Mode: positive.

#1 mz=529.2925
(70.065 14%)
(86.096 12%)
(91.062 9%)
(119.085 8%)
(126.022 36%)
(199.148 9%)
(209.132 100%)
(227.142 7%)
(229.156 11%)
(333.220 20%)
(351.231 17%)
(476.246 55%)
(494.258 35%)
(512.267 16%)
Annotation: C26H45N2O7S+; most likely C26H41NO7S as [M+NH4]+. No structure assigned. Elutes at 302 s.
Chance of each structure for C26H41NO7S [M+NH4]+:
- CC(CCC(=O)NCCS(=O)(=O)O)C1CCC2C3C(O)CC4=CC(=O)CCC4(C)C3CC(O)C12C (in silico) 12%
- something else 88%
Assigned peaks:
- 70.065 C4H8N+
- 86.096 C5H12N+
- 119.085 C9H11+
- 126.022 C2H8NO3S+
- 199.148 C15H19+
- 227.142 C16H19O+
- 476.246 C26H38NO5S+ (2 H2O + NH3 lost)
- 494.258 C26H40NO6S+ (H2O + NH3 lost)
- 512.267 C26H42NO7S+ (NH3 lost)

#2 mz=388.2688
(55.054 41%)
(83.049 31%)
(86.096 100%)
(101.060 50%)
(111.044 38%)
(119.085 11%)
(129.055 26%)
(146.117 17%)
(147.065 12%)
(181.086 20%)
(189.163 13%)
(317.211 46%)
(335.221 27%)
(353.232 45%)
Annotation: Ion formula C20H38NO6+; adduct and structure open. Class: Fatty Acyls. Elutes at 307 s.
Assigned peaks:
- 55.054 C4H7+
- 83.049 C5H7O+
- 101.060 C5H9O2+
- 111.044 C6H7O2+
- 119.085 C9H11+
- 129.055 C6H9O3+
- 147.065 C6H11O4+
- 181.086 C10H13O3+
- 189.163 C14H21+
- 317.211 C20H29O3+ (H9NO3 lost)
- 335.221 C20H31O4+ (2 H2O + NH3 lost)
- 353.232 C20H33O5+ (H2O + NH3 lost)

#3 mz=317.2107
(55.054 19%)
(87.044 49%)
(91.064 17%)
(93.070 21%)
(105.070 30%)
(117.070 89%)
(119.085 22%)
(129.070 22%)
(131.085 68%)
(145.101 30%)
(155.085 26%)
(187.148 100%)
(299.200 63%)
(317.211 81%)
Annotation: Ion formula C20H29O3+; adduct and structure open. Elutes at 318 s.
Assigned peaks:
- 55.054 C4H7+
- 87.044 C4H7O2+
- 93.070 C7H9+
- 105.070 C8H9+
- 117.070 C9H9+
- 119.085 C9H11+
- 129.070 C10H9+
- 131.085 C10H11+
- 145.101 C11H13+
- 155.085 C12H11+
- 187.148 C14H19+
- 299.200 C20H27O2+ (H2O lost)
- 317.211 C20H29O3+ (precursor)

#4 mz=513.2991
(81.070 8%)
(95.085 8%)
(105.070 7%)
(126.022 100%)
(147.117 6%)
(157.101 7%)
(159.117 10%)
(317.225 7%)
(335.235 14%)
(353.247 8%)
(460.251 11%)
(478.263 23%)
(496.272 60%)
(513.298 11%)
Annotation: C26H45N2O6S+; most likely C26H41NO6S as [M+NH4]+. No structure assigned. Elutes at 318 s.
Chance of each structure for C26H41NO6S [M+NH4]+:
- CC(CCC(=O)NCCS(=O)(=O)O)C1CCC2C3C(=O)CC4CC(=O)CCC4(C)C3CCC12C (in silico) 11%
- CC(CCC(=O)NCCS(=O)(=O)O)C1CCC2C3CCC4CC(O)CCC4(C)C3=CC(=O)C12C (in silico) 3%
- something else 86%
Assigned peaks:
- 81.070 C6H9+
- 95.085 C7H11+
- 105.070 C8H9+
- 126.022 C2H8NO3S+
- 147.117 C11H15+
- 157.101 C12H13+
- 159.117 C12H15+
- 460.251 C26H38NO4S+ (2 H2O + NH3 lost)
- 478.263 C26H40NO5S+ (H2O + NH3 lost)
- 496.272 C26H42NO6S+ (NH3 lost)
- 513.298 C26H45N2O6S+ (precursor)

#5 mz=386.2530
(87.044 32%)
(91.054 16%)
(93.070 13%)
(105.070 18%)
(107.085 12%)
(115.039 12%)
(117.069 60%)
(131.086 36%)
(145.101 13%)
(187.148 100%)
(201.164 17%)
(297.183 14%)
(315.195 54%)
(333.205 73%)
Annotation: C20H36NO6+; most likely C20H32O6 as [M+NH4]+. No structure assigned. Elutes at 326 s.
Assigned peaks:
- 87.044 C4H7O2+
- 91.054 C7H7+
- 93.070 C7H9+
- 105.070 C8H9+
- 107.085 C8H11+
- 115.039 C5H7O3+
- 117.069 C9H9+
- 131.086 C10H11+
- 145.101 C11H13+
- 187.148 C14H19+
- 201.164 C15H21+
- 315.195 C20H27O3+ (H9NO3 lost)
- 333.205 C20H29O4+ (2 H2O + NH3 lost)

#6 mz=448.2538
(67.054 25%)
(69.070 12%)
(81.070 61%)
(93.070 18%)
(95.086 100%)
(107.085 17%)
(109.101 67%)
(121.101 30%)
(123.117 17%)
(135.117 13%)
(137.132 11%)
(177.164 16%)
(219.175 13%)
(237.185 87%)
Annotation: C21H38NO9+; most likely C21H34O9 as [M+NH4]+. No structure assigned. Elutes at 329 s.
Assigned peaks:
- 67.054 C5H7+
- 69.070 C5H9+
- 81.070 C6H9+
- 93.070 C7H9+
- 95.086 C7H11+
- 107.085 C8H11+
- 109.101 C8H13+
- 121.101 C9H13+
- 123.117 C9H15+
- 135.117 C10H15+
- 137.132 C10H17+
- 177.164 C13H21+
- 219.175 C15H23O+
- 237.185 C15H25O2+

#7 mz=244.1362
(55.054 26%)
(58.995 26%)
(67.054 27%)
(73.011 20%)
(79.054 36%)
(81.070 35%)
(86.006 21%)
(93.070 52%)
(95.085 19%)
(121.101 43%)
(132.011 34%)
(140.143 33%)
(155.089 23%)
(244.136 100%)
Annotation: Ion formula C12H22NO2S+; adduct and structure open. Class: Carboxylic acids and derivatives. Elutes at 333 s.
Assigned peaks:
- 55.054 C4H7+
- 58.995 C2H3S+
- 67.054 C5H7+
- 73.011 C3H5S+
- 79.054 C6H7+
- 81.070 C6H9+
- 86.006 C3H4NS+
- 93.070 C7H9+
- 95.085 C7H11+
- 121.101 C9H13+
- 132.011 C4H6NO2S+
- 140.143 C9H18N+
- 155.089 C9H15S+ (C3H7NO2 lost)
- 244.136 C12H22NO2S+ (precursor)

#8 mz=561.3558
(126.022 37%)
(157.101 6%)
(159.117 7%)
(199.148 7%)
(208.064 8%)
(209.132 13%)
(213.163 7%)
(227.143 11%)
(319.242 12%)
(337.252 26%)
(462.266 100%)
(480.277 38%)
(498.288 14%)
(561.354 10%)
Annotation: Level 3: related to the [M+NH4]+ ion of a known compound, CC(CCC(=O)O)C1CCC2C3C(O)CC4CC(NCCS(=O)(=O)O)CCC4(C)C3CC(O)C12C, with +C2H4 (+28.0313 Da). Likely C28H49NO7S, observed as [M+NH4]+. Treat the relationship as a lead only. Elutes at 333 s.
Assigned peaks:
- 126.022 C2H8NO3S+
- 157.101 C12H13+
- 159.117 C12H15+
- 199.148 C15H19+
- 213.163 C16H21+
- 227.143 C16H19O+
- 319.242 C16H35N2O2S+
- 337.252 C16H37N2O3S+
- 462.266 C26H40NO4S+ (C2H13NO3 lost)
- 480.277 C26H42NO5S+ (C2H11NO2 lost)
- 498.288 C26H44NO6S+ (C2H9NO lost)
- 561.354 C28H53N2O7S+ (precursor)

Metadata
Sample origin: Mus musculus
Mass spectrometer: Q Exactive
Sample: extract: 70% methanol; genotype: wild type; material: duodenum
Project: BAAT knockout mouse metabolome
Tags: Mouse, bile acid, BAAT
